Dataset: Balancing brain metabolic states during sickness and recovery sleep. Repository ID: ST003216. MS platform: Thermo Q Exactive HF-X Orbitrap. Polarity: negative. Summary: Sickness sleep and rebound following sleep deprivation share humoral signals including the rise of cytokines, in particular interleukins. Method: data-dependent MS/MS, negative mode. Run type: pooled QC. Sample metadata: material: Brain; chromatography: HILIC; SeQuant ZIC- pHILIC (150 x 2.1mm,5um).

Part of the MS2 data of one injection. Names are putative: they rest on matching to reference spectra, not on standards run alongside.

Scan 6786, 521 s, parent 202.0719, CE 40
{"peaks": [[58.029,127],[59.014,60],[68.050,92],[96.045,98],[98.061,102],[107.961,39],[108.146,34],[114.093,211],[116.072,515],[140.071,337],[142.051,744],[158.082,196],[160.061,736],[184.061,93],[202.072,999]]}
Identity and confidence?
Composition C8H12NO5-; not identified further. Likely class: Carboxylic acids and derivatives.
Assigned peaks: 202.072 = C8H12NO5- precursor; 184.061 = C8H10NO4-; 160.061 = C6H10NO4-; 158.082 = C7H12NO3-; 142.051 = C6H8NO3-; 140.071 = C7H10NO2-; 116.072 = C5H10NO2-; 114.093 = C6H12NO-; 98.061 = C5H8NO-; 96.045 = C5H6NO-; 68.050 = C4H6N-; 59.014 = C2H3O2-; 58.029 = C2H4NO-

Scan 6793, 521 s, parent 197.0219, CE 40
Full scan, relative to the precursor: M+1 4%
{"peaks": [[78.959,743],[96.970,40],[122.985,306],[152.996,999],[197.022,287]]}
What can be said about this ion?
Composition C5H10O6P-; not identified further. Likely class: Glycerophospholipids.
Assigned peaks: 197.022 = C5H10O6P- precursor; 152.996 = C3H6O5P-; 122.985 = C2H4O4P-; 78.959 = O3P-

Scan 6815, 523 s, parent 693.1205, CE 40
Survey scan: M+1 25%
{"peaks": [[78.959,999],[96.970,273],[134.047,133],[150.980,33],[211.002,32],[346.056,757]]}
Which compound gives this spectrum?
Composition C20H27N10O14P2-; not identified further. Likely class: Purine nucleotides.
Assigned peaks: 134.047 = C5H4N5-; 96.970 = H2O4P-; 78.959 = O3P-

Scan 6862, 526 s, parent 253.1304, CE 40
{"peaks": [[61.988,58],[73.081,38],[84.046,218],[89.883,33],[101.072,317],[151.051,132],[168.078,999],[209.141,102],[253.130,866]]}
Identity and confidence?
Composition C11H17N4O3-; not identified further. Likely class: Carboxylic acids and derivatives.
Assigned peaks: 253.130 = C11H17N4O3- precursor; 209.141 = C10H17N4O-; 168.078 = C7H10N3O2-; 151.051 = C7H7N2O2-; 101.072 = C4H9N2O-; 84.046 = C4H6NO-

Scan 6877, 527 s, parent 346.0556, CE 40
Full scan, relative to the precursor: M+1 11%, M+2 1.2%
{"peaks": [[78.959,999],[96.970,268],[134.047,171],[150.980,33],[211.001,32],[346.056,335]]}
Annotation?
Neutral formula C10H14N5O7P ([M-H]-); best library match adenosine 5'-monophosphate, SMILES Nc1ncnc2c1ncn2C1OC(COP(=O)(O)O)C(O)C1O. The isomer 3'-AMP (Nc1ncnc2c1ncn2C1OC(CO)C(OP(=O)(O)O)C1O) fits about as well. Compound class: Nucleosides, nucleotides, and analogues / Purine nucleotides.
Assigned peaks: 346.056 = C10H13N5O7P- precursor; 211.001 = C5H8O7P-; 150.980 = C3H4O5P-; 134.047 = C5H4N5-; 96.970 = H2O4P-; 78.959 = O3P-

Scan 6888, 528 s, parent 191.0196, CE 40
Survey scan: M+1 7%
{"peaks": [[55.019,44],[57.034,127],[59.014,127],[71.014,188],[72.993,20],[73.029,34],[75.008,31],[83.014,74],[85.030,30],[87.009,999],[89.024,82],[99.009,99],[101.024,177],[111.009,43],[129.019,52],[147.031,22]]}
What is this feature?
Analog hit: 2-keto-3-deoxy-d-gluconic acid | O=C(O)C(=O)CC(O)C(O)CO | [M-H]- | delta +13.9793 | +O -H2. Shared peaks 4, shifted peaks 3. Formula C6H8O7, [M-H]-. Likely change: CH2 oxidized to a carbonyl. The scaffold is a hypothesis.
Assigned peaks: 129.019 = C5H5O4-; 99.009 = C4H3O3-; 87.009 = C3H3O3-; 85.030 = C4H5O2-; 83.014 = C4H3O2-; 73.029 = C3H5O2-; 72.993 = C2HO3-; 71.014 = C3H3O2-; 59.014 = C2H3O2-; 57.034 = C3H5O-

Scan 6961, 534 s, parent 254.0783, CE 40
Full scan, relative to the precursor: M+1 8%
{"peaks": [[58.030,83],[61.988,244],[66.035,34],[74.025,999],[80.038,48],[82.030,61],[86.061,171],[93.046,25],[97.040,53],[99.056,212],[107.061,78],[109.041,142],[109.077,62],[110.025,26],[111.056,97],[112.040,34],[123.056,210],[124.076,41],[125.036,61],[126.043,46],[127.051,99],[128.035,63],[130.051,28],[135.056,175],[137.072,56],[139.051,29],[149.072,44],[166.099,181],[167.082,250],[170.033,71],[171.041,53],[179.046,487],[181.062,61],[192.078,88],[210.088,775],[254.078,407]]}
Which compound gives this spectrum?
Composition C10H12N3O5-; not identified further. Likely class: Carboxylic acids and derivatives.
Assigned peaks: 254.078 = C10H12N3O5- precursor; 210.088 = C9H12N3O3-; 192.078 = C9H10N3O2-; 181.062 = C8H9N2O3-; 179.046 = C8H7N2O3-; 171.041 = C6H7N2O4-; 167.082 = C8H11N2O2-; 166.099 = C8H12N3O-; 149.072 = C8H9N2O-; 137.072 = C7H9N2O-; 135.056 = C7H7N2O-; 128.035 = C5H6NO3-; 127.051 = C5H7N2O2-; 125.036 = C5H5N2O2-; 124.076 = C7H10NO-; 123.056 = C6H7N2O-; 111.056 = C5H7N2O-; 109.077 = C6H9N2-; 109.041 = C5H5N2O-; 107.061 = C6H7N2-; 99.056 = C4H7N2O-; 97.040 = C4H5N2O-; 86.061 = C4H8NO-; 82.030 = C4H4NO-; 74.025 = C2H4NO2-; 58.030 = C2H4NO-

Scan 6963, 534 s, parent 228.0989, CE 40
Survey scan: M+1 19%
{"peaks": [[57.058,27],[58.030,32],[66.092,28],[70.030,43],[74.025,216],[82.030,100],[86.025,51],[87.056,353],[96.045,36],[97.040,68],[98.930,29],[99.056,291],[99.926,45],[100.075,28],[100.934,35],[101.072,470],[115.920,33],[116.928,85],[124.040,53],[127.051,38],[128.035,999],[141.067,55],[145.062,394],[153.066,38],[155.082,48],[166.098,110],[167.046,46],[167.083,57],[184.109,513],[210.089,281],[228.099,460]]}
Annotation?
Likely formula C9H15N3O4 ([M-H]-, ion C9H14N3O4-). Likely class: Carboxylic acids and derivatives.
Assigned peaks: 228.099 = C9H14N3O4- precursor; 210.089 = C9H12N3O3-; 184.109 = C8H14N3O2-; 167.083 = C8H11N2O2-; 167.046 = C7H7N2O3-; 166.098 = C8H12N3O-; 155.082 = C7H11N2O2-; 145.062 = C5H9N2O3-; 141.067 = C6H9N2O2-; 128.035 = C5H6NO3-; 124.040 = C6H6NO2-; 101.072 = C4H9N2O-; 99.056 = C4H7N2O-; 97.040 = C4H5N2O-; 87.056 = C3H7N2O-; 86.025 = C3H4NO2-; 82.030 = C4H4NO-; 74.025 = C2H4NO2-; 70.030 = C3H4NO-

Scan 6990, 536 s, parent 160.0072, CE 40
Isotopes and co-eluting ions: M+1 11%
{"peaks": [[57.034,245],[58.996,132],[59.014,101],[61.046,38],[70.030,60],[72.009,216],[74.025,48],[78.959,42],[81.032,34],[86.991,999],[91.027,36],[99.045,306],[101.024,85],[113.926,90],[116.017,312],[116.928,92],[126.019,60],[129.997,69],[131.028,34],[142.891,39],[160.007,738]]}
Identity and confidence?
Composition C5H6NO3S-; not identified further.
Assigned peaks: 160.007 = C5H6NO3S- precursor; 129.997 = C4H4NO2S-; 126.019 = C5H4NO3-; 116.017 = C4H6NOS-; 101.024 = C4H5O3-; 86.991 = C3H3OS-; 74.025 = C2H4NO2-; 72.009 = C2H2NO2-; 70.030 = C3H4NO-; 59.014 = C2H3O2-; 58.996 = C2H3S-; 57.034 = C3H5O-

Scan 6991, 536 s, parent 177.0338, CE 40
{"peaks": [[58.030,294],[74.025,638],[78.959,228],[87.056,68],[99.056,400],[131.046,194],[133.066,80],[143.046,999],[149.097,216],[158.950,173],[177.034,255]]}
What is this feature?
Tentative: Cys-gly (C5H10N2O3S, [M-H]-), NC(CS)C(=O)NCC(=O)O, or a close isomer. Class: Organic acids and derivatives > Carboxylic acids and derivatives.
Assigned peaks: 177.034 = C5H9N2O3S- precursor; 143.046 = C5H7N2O3-; 131.046 = C4H7N2O3-; 99.056 = C4H7N2O-; 74.025 = C2H4NO2-; 58.030 = C2H4NO-

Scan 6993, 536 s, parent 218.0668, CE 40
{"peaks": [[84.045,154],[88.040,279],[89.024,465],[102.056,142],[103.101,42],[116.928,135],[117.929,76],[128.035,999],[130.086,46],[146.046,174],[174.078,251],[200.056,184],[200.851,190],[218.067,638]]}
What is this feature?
Composition C8H12NO6-; not identified further. Likely class: Carboxylic acids and derivatives.
Assigned peaks: 218.067 = C8H12NO6- precursor; 200.056 = C8H10NO5-; 174.078 = C7H12NO4-; 146.046 = C5H8NO4-; 130.086 = C6H12NO2-; 128.035 = C5H6NO3-; 102.056 = C4H8NO2-; 89.024 = C3H5O3-; 88.040 = C3H6NO2-; 84.045 = C4H6NO-

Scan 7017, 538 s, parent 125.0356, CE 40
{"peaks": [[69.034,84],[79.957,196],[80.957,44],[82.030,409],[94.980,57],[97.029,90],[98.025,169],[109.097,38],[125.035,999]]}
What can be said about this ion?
Likely formula C5H6N2O2 ([M-H]-, ion C5H5N2O2-).
Assigned peaks: 125.035 = C5H5N2O2- precursor; 98.025 = C4H4NO2-; 82.030 = C4H4NO-; 69.034 = C4H5O-
Ranked candidates for C5H6N2O2 [M-H]-: Thymine, Cc1cnc(O)nc1O (20%); 1,7-dihydro-1,3-diazepine-2,4-dione, O=C1C=CCNC(=O)N1 (9%); 4-ethenyl-5-hydroxy-1,3-dihydroimidazol-2-one, C=Cc1[nH]c(=O)[nH]c1O (9%); other (62%)

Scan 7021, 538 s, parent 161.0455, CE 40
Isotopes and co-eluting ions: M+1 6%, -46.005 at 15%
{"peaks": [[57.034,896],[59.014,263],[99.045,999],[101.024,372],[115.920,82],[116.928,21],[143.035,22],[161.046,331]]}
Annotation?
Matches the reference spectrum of Meglutol. Formula C6H10O5, ion [M-H]-, structure CC(O)(CC(=O)O)CC(=O)O. (Lipids and lipid-like molecules > Fatty Acyls).
Assigned peaks: 161.046 = C6H9O5- precursor; 101.024 = C4H5O3- (*C(C)(O)CC(=O)O); 99.045 = C5H7O2-; 59.014 = C2H3O2- acetate or sugar cross-ring ion; 57.034 = C3H5O-

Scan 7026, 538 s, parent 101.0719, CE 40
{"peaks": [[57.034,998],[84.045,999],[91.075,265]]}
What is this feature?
Likely formula C4H10N2O ([M-H]-, ion C4H9N2O-).
Assigned peaks: 84.045 = C4H6NO-; 57.034 = C3H5O-

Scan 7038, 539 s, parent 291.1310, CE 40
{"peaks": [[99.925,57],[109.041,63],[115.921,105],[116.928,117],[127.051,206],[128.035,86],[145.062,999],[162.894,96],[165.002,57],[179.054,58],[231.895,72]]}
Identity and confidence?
Composition C10H19N4O6-; not identified further. Likely class: Carboxylic acids and derivatives.
Assigned peaks: 145.062 = C5H9N2O3-; 128.035 = C5H6NO3-; 127.051 = C5H7N2O2-; 109.041 = C5H5N2O-

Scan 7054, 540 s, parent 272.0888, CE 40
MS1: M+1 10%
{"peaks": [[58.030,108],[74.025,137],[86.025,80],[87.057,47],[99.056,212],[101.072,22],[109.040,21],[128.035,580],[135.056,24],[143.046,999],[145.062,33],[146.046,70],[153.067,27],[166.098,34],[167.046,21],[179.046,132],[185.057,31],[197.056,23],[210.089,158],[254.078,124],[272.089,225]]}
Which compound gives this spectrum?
Composition C10H14N3O6-; not identified further. Likely class: Carboxylic acids and derivatives.
Assigned peaks: 272.089 = C10H14N3O6- precursor; 254.078 = C10H12N3O5-; 210.089 = C9H12N3O3-; 179.046 = C8H7N2O3-; 146.046 = C5H8NO4-; 143.046 = C5H7N2O3-; 128.035 = C5H6NO3-; 99.056 = C4H7N2O-; 87.057 = C3H7N2O-; 86.025 = C3H4NO2-; 74.025 = C2H4NO2-; 58.030 = C2H4NO-

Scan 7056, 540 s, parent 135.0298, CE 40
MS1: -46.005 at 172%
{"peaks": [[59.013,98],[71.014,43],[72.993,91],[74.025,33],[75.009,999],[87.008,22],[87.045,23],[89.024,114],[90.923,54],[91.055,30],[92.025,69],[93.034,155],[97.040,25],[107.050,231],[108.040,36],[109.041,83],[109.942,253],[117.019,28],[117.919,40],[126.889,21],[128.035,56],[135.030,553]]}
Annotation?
Composition C4H7O5-; not identified further. Likely class: Organooxygen compounds. May be an in-source fragment.
Assigned peaks: 135.030 = C4H7O5- precursor; 89.024 = C3H5O3-; 75.009 = C2H3O3-; 72.993 = C2HO3-; 71.014 = C3H3O2-; 59.013 = C2H3O2-

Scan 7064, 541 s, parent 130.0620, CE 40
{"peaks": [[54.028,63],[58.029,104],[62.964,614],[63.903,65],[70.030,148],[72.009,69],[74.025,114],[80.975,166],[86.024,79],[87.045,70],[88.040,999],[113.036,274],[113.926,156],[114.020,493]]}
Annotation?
Likely formula C4H9N3O2 ([M-H]-, ion C4H8N3O2-). Likely class: Carboxylic acids and derivatives.
Assigned peaks: 113.036 = C4H5N2O2-; 88.040 = C3H6NO2-; 86.024 = C3H4NO2-; 74.025 = C2H4NO2-; 72.009 = C2H2NO2-; 70.030 = C3H4NO-; 58.029 = C2H4NO-
